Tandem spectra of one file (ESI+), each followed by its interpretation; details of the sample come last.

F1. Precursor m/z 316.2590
>25%: 72.0811 [C4H10N+]; 228.1595 [C12H22NO3+ (C4H12N2 lost)]; 299.2324 [C16H31N2O3+ (NH3 lost)]; 316.2592 [C16H34N3O3+ precursor]
<25%: 70.0655 [C4H8N+]; 84.0809 [C5H10N+]; 86.0966 [C5H12N+]; 116.0707 [C5H10NO2+]; 149.0598 [C9H9O2+]; 173.1286 [C8H17N2O2+]; 210.1488; 229.1629; 245.1858 [C12H25N2O3+ (C4H9N lost)]; 300.2360
-> Ion C16H34N3O3+, likely [M+H]+ of C16H33N3O3; structure open. (p = 0.92). Observed at 65 s.
Structure candidates for C16H33N3O3 [M+H]+, most likely first: NCCCCNCCCNC(=O)CCCCCCCC(=O)O (in silico), p=0.14 | NCCCNCCCCNC(=O)CCCCCCCC(=O)O (in silico), p=0.06 | none of these, p=0.80

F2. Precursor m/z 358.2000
>25%: 70.0655 [C4H8N+]; 86.0965 [C5H12N+]; 112.0869 [C5H10N3+]; 245.1131 [C10H17N2O5+]
<25%: 72.0810 [C4H10N+]; 84.0445 [C4H6NO+]; 84.0810 [C5H10N+]; 114.0550 [C5H8NO2+]; 116.0706 [C5H10NO2+]; 126.0914 [C7H12NO+]; 128.0704 [C6H10NO2+]; 129.1022 [C6H13N2O+]; 130.0862 [C6H12NO2+]; 131.1178 [C6H15N2O+]; 140.0682; 168.1130 [C8H14N3O+]; 170.0813 [C8H12NO3+]; 173.1033; 197.1283 [C10H17N2O2+]; 212.1033 [C9H14N3O3+]; 215.1392 [C10H19N2O3+]; 242.1503 [C11H20N3O3+]; 243.1341 [C11H19N2O4+]; 246.1174; 342.1075; 358.2014 [C16H28N3O6+ precursor]
-> Ion C16H28N3O6+, likely [M+H]+ of C16H27N3O6; structure open. (p = 0.91). Observed at 59 s.

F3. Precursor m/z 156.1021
>25%: 156.1020 [C8H14NO2+ precursor]
<25%: 55.0547 [C4H7+]; 56.9652; 57.0340 [C3H5O+ (C5H9NO lost)]; 67.0546 [C5H7+ (C3H7NO2 lost)]; 69.0702 [C5H9+ (C3H5NO2 lost)]; 71.0495 [C4H7O+ (C4H7NO lost)]; 72.9374; 81.0701 [C6H9+ (C2H5NO2 lost)]; 83.0493 [C5H7O+ (C3H7NO lost)]; 83.0856 [C6H11+ (C2H3NO2 lost)]; 90.9477; 93.0699 [C7H9+ (CH5NO2 lost)]; 95.0855 [C7H11+ (CH3NO2 lost)]; 97.0648 [C6H9O+ (C2H5NO lost)]; 98.0965 [C6H12N+ (C2H2O2 lost)]; 109.0648 [C7H9O+ (CH5NO lost)]; 109.1012; 110.0601 [C6H8NO+ (C2H6O lost)]; 110.0712; 110.0965 [C7H12N+ (CH2O2 lost)]; 111.0804 [C7H11O+ (CH3NO lost)]; 113.9637; 126.0913 [C7H12NO+ (CH2O lost)]; 128.1071 [C7H14NO+ (CO lost)]; 131.9741; 138.0913 [C8H12NO+ (H2O lost)]; 139.0753 [C8H11O2+ (NH3 lost)]
-> Ion formula C8H14NO2+; adduct and structure open. (p = 0.92). Observed at 131 s.

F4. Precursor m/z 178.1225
>25%: 109.0761; 119.0492 [C8H7O+ (C3H9N lost)]; 178.1227 [C11H16NO+ precursor]
<25%: 55.9349; 57.0704 [C4H9+]; 58.0656 [C3H8N+]; 59.0497 [C3H7O+]; 71.0859 [C5H11+]; 88.9685; 91.0543 [C7H7+ (C4H9NO lost)]; 95.0855 [C7H11+ (C4H5NO lost)]; 105.0699 [C8H9+ (C3H7NO lost)]; 119.0856 [C9H11+ (C2H5NO lost)]; 120.0524; 123.0916; 125.9611; 128.9508; 133.0648 [C9H9O+ (C2H7N lost)]; 134.0600 [C8H8NO+ (C3H8 lost)]; 135.9455; 146.9615; 149.0234; 153.9561; 158.9612; 160.0394; 160.0757
-> Ion C11H16NO+, likely [M+H]+ of C11H15NO; structure open. (p = 0.95). Observed at 77 s.

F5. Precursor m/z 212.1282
>25%: 166.1225 [C10H16NO+ (CH2O2 lost)]; 194.1174 [C11H16NO2+ (H2O lost)]
<25%: 55.0547 [C4H7+]; 67.0546 [C5H7+]; 69.0702 [C5H9+]; 71.0495 [C4H7O+]; 81.0701 [C6H9+]; 86.0965 [C5H12N+]; 91.0542 [C7H7+]; 93.0699 [C7H9+]; 95.0855 [C7H11+]; 97.0649 [C6H9O+]; 97.1013 [C7H13+]; 105.0699 [C8H9+]; 107.0854 [C8H11+]; 119.0855 [C9H11+ (C2H7NO3 lost)]; 121.1011; 124.1121 [C8H14N+ (C3H4O3 lost)]; 133.1012 [C10H13+ (CH5NO3 lost)]; 138.1277 [C9H16N+ (C2H2O3 lost)]; 147.1168; 149.0962 [C10H13O+ (CH5NO2 lost)]; 149.1325; 152.1069 [C9H14NO+ (C2H4O2 lost)]; 175.1116; 193.1201; 195.1207; 212.1282 [C11H18NO3+ precursor]
-> Ion formula C11H18NO3+; adduct and structure open. (p = 0.99). Observed at 122 s.

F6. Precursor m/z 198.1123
>25%: 198.1124 [C10H16NO3+ precursor]
<25%: 55.0547 [C4H7+]; 69.0702 [C5H9+]; 70.0654 [C4H8N+]; 71.0494 [C4H7O+]; 74.0967 [C4H12N+]; 81.0701 [C6H9+]; 83.0493 [C5H7O+]; 93.0700 [C7H9+]; 95.0491 [C6H7O+]; 98.0601 [C5H8NO+]; 101.0598 [C5H9O2+ (C5H7NO lost)]; 107.0855 [C8H11+ (C2H5NO3 lost)]; 111.1168 [C8H15+ (C2HNO3 lost)]; 123.0806 [C8H11O+ (C2H5NO2 lost)]; 134.0963 [C9H12N+ (CH2O2 + H2O lost)]; 135.0804 [C9H11O+ (CH5NO2 lost)]; 137.0602 [C8H9O2+ (C2H7NO lost)]; 151.0753 [C9H11O2+ (CH5NO lost)]; 152.0700 [C8H10NO2+ (C2H6O lost)]; 152.1069 [C9H14NO+ (CH2O2 lost)]; 153.0910 [C9H13O2+ (CH3NO lost)]; 156.1020 [C8H14NO2+ (C2H2O lost)]; 163.0755 [C10H11O2+ (H2O + NH3 lost)]; 174.9850; 180.1017 [C10H14NO2+ (H2O lost)]; 181.0859 [C10H13O3+ (NH3 lost)]; 182.1541
-> Ion formula C10H16NO3+; adduct and structure open. (p = 0.99). Observed at 67 s.

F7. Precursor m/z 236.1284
>25%: 86.0966 [C5H12N+]; 105.0700 [C8H9+]; 114.1026; 160.0506 [C10H8O2+•]; 190.1225 [C12H16NO+ (CH2O2 lost)]; 236.1285 [C13H18NO3+ precursor]
<25%: 57.0704 [C4H9+]; 70.0654 [C4H8N+]; 72.0810 [C4H10N+]; 84.0810 [C5H10N+]; 91.0542 [C7H7+]; 95.0855 [C7H11+]; 119.0728 [C8H9N+•]; 120.0809 [C8H10N+]; 128.1073 [C7H14NO+]; 130.0862 [C6H12NO2+]; 137.1072; 145.0651 [C10H9O+ (C3H9NO2 lost)]; 153.0407; 158.0813 [C7H12NO3+ (C6H6 lost)]; 161.0537; 166.0864 [C9H12NO2+ (C4H6O lost)]; 177.0546 [C10H9O3+ (C3H9N lost)]; 178.0615 [C10H10O3+•]; 179.1063 [C11H15O2+ (C2H3NO lost)]; 191.1255; 213.9225; 218.0950 [C13H14O3+•]
-> Best ion formula, uncertain: C13H18NO3+. (p = 0.88). Observed at 65 s.

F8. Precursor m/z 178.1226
>25%: 105.0699 [C8H9+ (C3H7NO lost)]; 119.0492 [C8H7O+ (C3H9N lost)]; 178.1227 [C11H16NO+ precursor]
<25%: 55.9349; 56.9653; 58.0656 [C3H8N+]; 59.0496 [C3H7O+]; 59.0735; 70.0656 [C4H8N+]; 71.0495 [C4H7O+]; 81.0701 [C6H9+ (C5H7NO lost)]; 84.0809 [C5H10N+ (C6H6O lost)]; 91.0543 [C7H7+ (C4H9NO lost)]; 95.0856 [C7H11+ (C4H5NO lost)]; 105.0338 [C7H5O+ (C4H11N lost)]; 106.0732; 113.0960 [C7H13O+ (C4H3N lost)]; 119.0856 [C9H11+ (C2H5NO lost)]; 120.0524; 128.9507; 133.0648 [C9H9O+ (C2H7N lost)]; 135.0916; 135.9454; 136.0757 [C8H10NO+ (C3H6 lost)]; 146.9615; 149.0238; 153.9565
-> Ion C11H16NO+, likely [M+H]+ of C11H15NO; structure open. (p = 1.00). Observed at 66 s.
Structure candidates for C11H15NO [M+H]+, most likely first: Metamfepramone, CC(C(=O)c1ccccc1)N(C)C, p=0.07 | 6-propan-2-yl-1,3,3a,7a-tetrahydroindol-2-one, CC(C)C1=CC2NC(=O)CC2C=C1, p=0.05 | none of these, p=0.88

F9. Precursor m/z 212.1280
>25%: 194.1176 [C11H16NO2+ (H2O lost)]
<25%: 55.0547 [C4H7+]; 83.0857 [C6H11+]; 97.1012 [C7H13+]; 107.0855 [C8H11+]; 124.1121 [C8H14N+ (C3H4O3 lost)]; 126.0913 [C7H12NO+ (C4H6O2 lost)]; 138.1277 [C9H16N+ (C2H2O3 lost)]; 152.1070 [C9H14NO+ (C2H4O2 lost)]; 153.0547 [C8H9O3+ (C3H9N lost)]; 166.1227 [C10H16NO+ (CH2O2 lost)]; 195.1209; 212.1282 [C11H18NO3+ precursor]
-> Ion formula C11H18NO3+; adduct and structure open. (p = 1.00). Observed at 148 s.

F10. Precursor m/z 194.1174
>25%: 97.1012 [C7H13+ (C4H3NO2 lost)]; 124.1120 [C8H14N+ (C3H2O2 lost)]; 138.1276 [C9H16N+ (C2O2 lost)]; 166.1226 [C10H16NO+ (CO lost)]; 194.1174 [C11H16NO2+ precursor]
<25%: 55.0547 [C4H7+]; 69.0702 [C5H9+]; 81.0700 [C6H9+]; 93.0699 [C7H9+]; 95.0855 [C7H11+ (C4H5NO2 lost)]; 96.0808 [C6H10N+ (C5H6O2 lost)]; 98.0600 [C5H8NO+ (C6H8O lost)]; 98.1044; 107.0855 [C8H11+ (C3H5NO2 lost)]; 109.0647 [C7H9O+ (C4H7NO lost)]; 110.0600 [C6H8NO+ (C5H8O lost)]; 121.1011; 123.1167 [C9H15+ (C2HNO2 lost)]; 124.0758 [C7H10NO+ (C4H6O lost)]; 125.1154; 135.0439 [C8H7O2+ (C3H9N lost)]; 139.1311; 148.1118 [C10H14N+ (CH2O2 lost)]; 152.1069 [C9H14NO+ (C2H2O lost)]; 153.1105; 167.1261
-> Ion formula C11H16NO2+; adduct and structure open. (p = 0.92). Observed at 153 s.

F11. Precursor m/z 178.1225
>25%: 119.0492 [C8H7O+ (C3H9N lost)]; 178.1226 [C11H16NO+ precursor]
<25%: 58.0656 [C3H8N+]; 59.0496 [C3H7O+]; 81.0701 [C6H9+ (C5H7NO lost)]; 85.0285; 91.0543 [C7H7+ (C4H9NO lost)]; 93.0700 [C7H9+ (C4H7NO lost)]; 95.0493 [C6H7O+ (C5H9N lost)]; 95.0854 [C7H11+ (C4H5NO lost)]; 105.0700 [C8H9+ (C3H7NO lost)]; 107.0853 [C8H11+ (C3H5NO lost)]; 109.0760; 117.0698 [C9H9+ (C2H7NO lost)]; 119.0856 [C9H11+ (C2H5NO lost)]; 120.0527; 121.1009; 123.0804 [C8H11O+ (C3H5N lost)]; 128.9508; 131.0853 [C10H11+ (CH5NO lost)]; 133.0648 [C9H9O+ (C2H7N lost)]; 133.1012 [C10H13+ (CH3NO lost)]; 135.9454; 146.9613; 149.0233; 151.0754; 153.9558; 161.0961 [C11H13O+ (NH3 lost)]
-> Ion formula C11H16NO+; adduct and structure open. (p = 1.00). Observed at 113 s.

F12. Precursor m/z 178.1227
>25%: 119.0491 [C8H7O+ (C3H9N lost)]; 178.1226 [C11H16NO+ precursor]
<25%: 55.0184 [C3H3O+]; 58.0656 [C3H8N+]; 59.0496 [C3H7O+]; 91.0543 [C7H7+ (C4H9NO lost)]; 95.0856 [C7H11+ (C4H5NO lost)]; 105.0699 [C8H9+ (C3H7NO lost)]; 107.0853 [C8H11+ (C3H5NO lost)]; 109.0647 [C7H9O+ (C4H7N lost)]; 109.0761; 117.0698 [C9H9+ (C2H7NO lost)]; 119.0856 [C9H11+ (C2H5NO lost)]; 120.0523; 123.0803 [C8H11O+ (C3H5N lost)]; 128.9506; 132.0807 [C9H10N+ (C2H6O lost)]; 133.0648 [C9H9O+ (C2H7N lost)]; 133.1010 [C10H13+ (CH3NO lost)]; 135.9456; 137.0602; 143.0853 [C11H11+ (H2O + NH3 lost)]; 146.9612; 147.0442; 149.0233; 151.0752; 160.0757; 161.0961 [C11H13O+ (NH3 lost)]
-> Ion formula C11H16NO+; adduct and structure open. (p = 0.99). Observed at 101 s.
Structure candidates for C11H16NO [M]+, most likely first: (2-formylphenyl)methyl-trimethylazanium, C[N+](C)(C)Cc1ccccc1C=O, p=0.17 | (3-formylphenyl)methyl-trimethylazanium, C[N+](C)(C)Cc1cccc(C=O)c1, p=0.05 | trimethyl(phenacyl)azanium, C[N+](C)(C)CC(=O)c1ccccc1, p=0.03 | none of these, p=0.75

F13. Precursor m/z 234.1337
>25%: 74.0603 [C3H8NO+]; 81.0701 [C6H9+]; 86.0966 [C5H12N+]; 90.0550 [C3H8NO2+]; 123.1168 [C9H15+]; 179.1066; 198.1123 [C10H16NO3+ (2 H2O lost)]; 216.1234 [C10H18NO4+ (H2O lost)]; 234.1340 [C10H20NO5+ precursor]
<25%: 57.0704 [C4H9+]; 67.0546 [C5H7+]; 69.0702 [C5H9+]; 70.0655 [C4H8N+]; 71.0494 [C4H7O+]; 72.0810 [C4H10N+]; 83.0856 [C6H11+]; 84.0809 [C5H10N+]; 95.0853 [C7H11+]; 99.0803 [C6H11O+]; 104.0705 [C4H10NO2+]; 109.0649 [C7H9O+]; 119.0855 [C9H11+]; 135.0803 [C9H11O+ (CH9NO4 lost)]; 138.0913 [C8H12NO+ (C2H8O4 lost)]; 155.0703 [C8H11O3+ (C2H9NO2 lost)]; 181.0849 [C10H13O3+ (2 H2O + NH3 lost)]; 217.1073 [C10H17O5+ (NH3 lost)]; 217.1948
-> Ion C10H20NO5+, likely [M+H]+ of C10H19NO5; structure open. (p = 0.94). Observed at 75 s.
Structure candidates for C10H19NO5 [M+H]+, most likely first: CC(O)C(C)(C)C(O)C(=O)NCCC(=O)O, p=0.30 | Hopantenic acid, CC(C)(CO)C(O)C(=O)NCCCC(=O)O, p=0.04 | CCC(O)CC(O)CC(=O)NC(C)C(=O)O (in silico), p=0.04 | none of these, p=0.62

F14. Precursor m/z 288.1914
>25%: 72.0811 [C4H10N+]; 129.1022 [C6H13N2O+]; 157.0972
<25%: 86.0965 [C5H12N+]; 130.1058; 132.1018 [C6H14NO2+]
-> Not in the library, but it fragments like ValylIsoleucine (CCC(C)C(NC(=O)C(N)C(C)C)C(=O)O) offset by +57.0215 = +C2H3NO. Formula C13H25N3O4, [M+H]+. The link is tentative. Observed at 109 s.

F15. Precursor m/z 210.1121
>25%: 122.0600 [C7H8NO+ (C4H8O2 lost)]; 164.0707 [C9H10NO2+ (C2H6O lost)]; 210.1124 [C11H16NO3+ precursor]
<25%: 55.0547 [C4H7+]; 96.0444 [C5H6NO+]; 101.0596 [C5H9O2+]; 110.0601 [C6H8NO+]; 123.0636; 165.0741; 168.0655 [C8H10NO3+ (C3H6 lost)]
-> Ion formula C11H16NO3+; adduct and structure open. (p = 0.99). Observed at 86 s.

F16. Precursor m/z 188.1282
>25%: 110.0964 [C7H12N+ (C2H6O3 lost)]; 138.0913 [C8H12NO+ (CH6O2 lost)]; 156.1020 [C8H14NO2+ (CH4O lost)]; 170.1176 [C9H16NO2+ (H2O lost)]
<25%: 69.0702 [C5H9+]; 83.0857 [C6H11+]; 84.0809 [C5H10N+]; 86.0965 [C5H12N+]; 95.0855 [C7H11+ (C2H7NO3 lost)]; 96.0444 [C5H6NO+ (C4H12O2 lost)]; 96.0808 [C6H10N+ (C3H8O3 lost)]; 97.0648 [C6H9O+ (C3H9NO2 lost)]; 110.0601 [C6H8NO+ (C3H10O2 lost)]; 139.0948; 140.1069 [C8H14NO+ (CH4O2 lost)]; 157.1056; 171.1210
-> Ion C9H18NO3+, likely [M+H]+ of C9H17NO3; structure open. (p = 0.99). Observed at 113 s.

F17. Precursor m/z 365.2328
>25%: 81.0701 [C6H9+]; 311.1997 [C21H27O2+ (3 H2O lost)]; 312.2031; 329.2108 [C21H29O3+ (2 H2O lost)]; 347.2219 [C21H31O4+ (H2O lost)]; 365.2325 [C21H33O5+ precursor]
<25%: 93.0699 [C7H9+]; 95.0855 [C7H11+]; 105.0699 [C8H9+]; 107.0855 [C8H11+]; 131.0855 [C10H11+]; 133.1011 [C10H13+]; 135.1167 [C10H15+]; 143.0855 [C11H11+]; 145.1011 [C11H13+]; 147.1168 [C11H15+]; 157.1012 [C12H13+]; 159.1169 [C12H15+]; 169.1011 [C13H13+]; 183.1167 [C14H15+]; 207.1136; 239.1793 [C18H23+]; 251.1792 [C19H23+]; 257.1898 [C18H25O+]; 265.1947 [C20H25+]; 283.2052 [C20H27O+ (CH6O4 lost)]; 293.1894 [C21H25O+ (H8O4 lost)]; 330.2140
-> Ion formula C21H33O5+; adduct and structure open. (p = 1.00). Observed at 148 s.

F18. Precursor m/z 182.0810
>25%: 136.0755 [C8H10NO+ (CH2O2 lost)]; 164.0705 [C9H10NO2+ (H2O lost)]
<25%: 137.0790; 165.0740
-> Ion formula C9H12NO3+; adduct and structure open. (p = 1.00). Observed at 157 s.

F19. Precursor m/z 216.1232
>25%: 62.0605 [C2H8NO+]; 100.0757 [C5H10NO+]; 109.0648 [C7H9O+]; 137.0597 [C8H9O2+ (C2H9NO2 lost)]; 180.1018 [C10H14NO2+ (2 H2O lost)]; 198.1124 [C10H16NO3+ (H2O lost)]
<25%: 55.0548 [C4H7+]; 72.0811 [C4H10N+]; 81.0701 [C6H9+]; 83.0493 [C5H7O+]; 84.0809 [C5H10N+]; 86.0966 [C5H12N+]; 98.0600 [C5H8NO+]; 99.0441 [C5H7O2+]; 101.0597 [C5H9O2+]; 111.0441 [C6H7O2+]; 129.0547 [C6H9O3+ (C4H9NO lost)]; 129.1021; 138.0632; 151.0756 [C9H11O2+ (CH7NO2 lost)]; 152.1072 [C9H14NO+ (CH2O2 + H2O lost)]; 155.0703 [C8H11O3+ (C2H7NO lost)]; 169.0860 [C9H13O3+ (CH5NO lost)]; 173.0811 [C8H13O4+ (C2H5N lost)]; 198.1485; 199.0965 [C10H15O4+ (NH3 lost)]; 199.1157; 216.1233 [C10H18NO4+ precursor]
-> Ion C10H18NO4+, likely [M+H]+ of C10H17NO4; structure open. (p = 0.86). Observed at 80 s.

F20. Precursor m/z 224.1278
>25%: 101.0598 [C5H9O2+]; 107.0492 [C7H7O+]; 118.0862 [C5H12NO2+]; 136.0757 [C8H10NO+ (C4H8O2 lost)]; 224.1281 [C12H18NO3+ precursor]
<25%: 84.0809 [C5H10N+]; 86.0966 [C5H12N+]; 93.0699 [C7H9+]; 100.0756 [C5H10NO+]; 108.0524; 113.9637; 119.0906; 121.0645 [C8H9O+]; 137.0790; 149.0234; 155.9749; 165.0545 [C9H9O3+ (C3H9N lost)]; 166.0863 [C9H12NO2+ (C3H6O lost)]; 177.0902 [C11H13O2+ (CH5NO lost)]; 177.9561; 178.0862 [C10H12NO2+ (C2H6O lost)]; 179.0005; 182.0811 [C9H12NO3+ (C3H6 lost)]; 184.0057; 200.9724; 201.0236; 202.0156; 207.0771
-> Ion formula C12H18NO3+; adduct and structure open. (p = 0.94). Observed at 72 s.

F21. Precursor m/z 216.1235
>25%: 72.0811 [C4H10N+]; 84.0810 [C5H10N+]; 86.0966 [C5H12N+]; 111.0441 [C6H7O2+]; 137.0601 [C8H9O2+ (C2H9NO2 lost)]; 151.0755 [C9H11O2+ (CH7NO2 lost)]; 153.0911 [C9H13O2+ (CH5NO2 lost)]; 155.0704 [C8H11O3+ (C2H7NO lost)]; 170.1540; 173.0810 [C8H13O4+ (C2H5N lost)]; 198.1122 [C10H16NO3+ (H2O lost)]; 216.1237 [C10H18NO4+ precursor]
<25%: 55.0548 [C4H7+]; 70.0655 [C4H8N+]; 81.0701 [C6H9+]; 83.0492 [C5H7O+]; 95.0603; 101.0596 [C5H9O2+]; 109.0649 [C7H9O+]; 116.0706 [C5H10NO2+]; 123.0807 [C8H11O+ (C2H7NO3 lost)]; 128.1069 [C7H14NO+ (C3H4O3 lost)]; 129.0546 [C6H9O3+ (C4H9NO lost)]; 129.1022; 135.0805 [C9H11O+ (CH7NO3 lost)]; 144.1020 [C7H14NO2+ (C3H4O2 lost)]; 181.0861 [C10H13O3+ (H2O + NH3 lost)]; 199.0964 [C10H15O4+ (NH3 lost)]
-> Ion C10H18NO4+, likely [M+H]+ of C10H17NO4; structure open. (p = 0.92). Observed at 57 s.

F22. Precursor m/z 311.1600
>25%: 70.0655 [C4H8N+]; 128.1070 [C7H14NO+]; 194.1175 [C11H16NO2+]; 211.1084 [C10H15N2O3+]; 311.1595 [C15H23N2O5+ precursor]
<25%: 72.0811 [C4H10N+]; 84.0809 [C5H10N+]; 86.0966 [C5H12N+]; 101.0596 [C5H9O2+]; 111.0552 [C5H7N2O+]; 116.0706 [C5H10NO2+]; 118.0864 [C5H12NO2+]; 120.0806 [C8H10N+]; 129.1025 [C6H13N2O+]; 130.0861 [C6H12NO2+]; 136.0760 [C8H10NO+]; 137.1073 [C8H13N2+]; 140.1070 [C8H14NO+]; 166.1224 [C10H16NO+]; 168.1021 [C9H14NO2+]; 169.1338 [C9H17N2O+]; 195.0648 [C10H11O4+]; 197.1280 [C10H17N2O2+]; 211.1442 [C11H19N2O2+]; 213.1238 [C10H17N2O3+ (C5H6O2 lost)]; 230.1177 [C14H16NO2+ (CH7NO3 lost)]; 276.1230 [C15H18NO4+ (H2O + NH3 lost)]; 293.1495 [C15H21N2O4+ (H2O lost)]
-> Best ion formula, uncertain: C15H23N2O5+. (p = 0.60). Observed at 60 s.

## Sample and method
Organism or sample type: Rattus norvegicus
Mass spectrometer: Q Exactive
Run details: material: feces
Data set: ONR RatStudy
Keywords: Sleep Deprivation
